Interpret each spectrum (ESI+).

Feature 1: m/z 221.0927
84.0793 4
103.0531 9 C8H7+
130.0648 100 C9H8N+ (loss of C2H5NO3)
131.0663 8
132.0440 62 C8H6NO+ (loss of C3H7NO2)
157.0755 39 C10H9N2+ (loss of CH2O2 + H2O)
158.0598 38 C10H8NO+ (loss of CH5NO2)
159.0638 7
175.0885 10
202.0977 5
Best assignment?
C11H13N2O3+; most likely C11H12N2O3 as [M+H]+. No structure assigned. Confidence 0.97. RT = 0.5 min.
Candidates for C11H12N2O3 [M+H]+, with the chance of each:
0.39 Oxindolylalanine, NC(CC1C(=O)Nc2ccccc21)C(=O)O
0.05 2-amino-3-(3-hydroxyindol-3-yl)propanoic acid, NC(CC1(O)C=Nc2ccccc21)C(=O)O
0.04 2-(3-amino-2-oxo-3,4-dihydro-1H-quinolin-4-yl)acetic acid, NC1C(=O)Nc2ccccc2C1CC(=O)O
0.03 NC1CC2(O)C(O)c3ccccc3N2C1=O (in silico)
0.49 other

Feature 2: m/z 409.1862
118.0639 4 C8H8N+
144.0805 9 C10H10N+
146.0591 35 C9H8NO+
159.0902 10
188.0702 100 C11H10NO2+
189.0753 11
205.0956 14 C11H13N2O2+
What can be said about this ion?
Ion formula C22H25N4O4+; adduct and structure open. Confidence 0.99. RT = 1.2 min.
Candidates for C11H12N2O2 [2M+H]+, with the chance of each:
0.30 Tryptophan, NC(Cc1c[nH]c2ccccc12)C(=O)O
0.70 other

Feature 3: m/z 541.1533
88.0377 1
112.0769 1
120.0813 1
127.0869 1 C6H11N2O+
129.1027 2 C6H13N2O+
130.0490 1 C5H8NO3+
136.0746 2
143.1192 1
145.0281 4 C9H5O2+
173.0902 2
177.0548 11
178.0587 2
179.0583 1
203.0489 3
246.1079 1
261.0252 2
343.0758 1
361.0895 3
481.1235 1 C23H16F3N6O3+ (loss of CH4N2O)
483.1466 1 C22H18F3N8O2+ (loss of C2H2O2)
523.1429 3 C24H18F3N8O3+ (loss of H2O)
541.1524 100 C24H20F3N8O4+ (precursor)
What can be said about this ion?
Formula only (level 4): ion C24H20F3N8O4+; adduct uncertain. RT = 3.0 min

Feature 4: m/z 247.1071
115.0552 7
117.0583 6
118.0647 24 C8H8N+ from *c1c[nH]c2ccccc12
119.0682 5
124.0850 5
130.0648 49 C9H8N+ indolylmethyl (quinolinium)
132.0800 47 C9H10N+ from *Cc1c[nH]c2ccccc12
133.0846 7
142.0649 16 C10H8N+
143.0719 6
144.0793 24
146.0592 69 C9H8NO+
147.0636 4
158.0841 6
159.0909 100 C10H11N2+ tryptophan immonium
160.0768 7
160.0943 13
170.0599 36 C11H8NO+ (loss of C2H7NO2)
171.0629 4
188.0700 51 C11H10NO2+ from *C(Cc1c[nH]c2ccccc12)C(=O)O
189.0745 5
201.1003 8
Identity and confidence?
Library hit: N-Acetyltryptophan; C13H14N2O3; [M+H]+; CC(O)=NC(Cc1c[nH]c2ccccc12)C(=O)O. RT = 3.3 min

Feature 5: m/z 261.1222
85.0278 11
118.0641 18 C8H8N+
118.9430 4
119.0703 4
130.0657 25 C9H8N+
132.0801 39 C9H10N+
133.0822 7
142.0647 23 C10H8N+
143.0707 8
144.0797 25 C10H10N+
146.0593 81 C9H8NO+
147.0593 4
158.0850 4
159.0906 100 C10H11N2+
160.0952 8
169.0748 5 C11H9N2+ (loss of C3H8O3)
170.0605 31 C11H8NO+ (loss of C3H9NO2)
171.0630 4
187.0852 6 C11H11N2O+ (loss of C3H6O2)
188.0704 59 C11H10NO2+ (loss of C3H7NO)
189.0737 4
What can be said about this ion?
[M+H]+ of C14H16N2O3; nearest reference CCC(=O)NC(Cc1c[nH]c2ccccc12)C(=O)O, or a close isomer. RT = 3.7 min

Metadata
Sample origin: Acinonyx jubatus
Mass spectrometer: maXis
Study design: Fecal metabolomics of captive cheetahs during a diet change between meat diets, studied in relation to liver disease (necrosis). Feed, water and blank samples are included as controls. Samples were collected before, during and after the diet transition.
This injection: method: C18 positive ESI maXis; material: feces; treatment: original diet (Special Beef); health: healthy
Project: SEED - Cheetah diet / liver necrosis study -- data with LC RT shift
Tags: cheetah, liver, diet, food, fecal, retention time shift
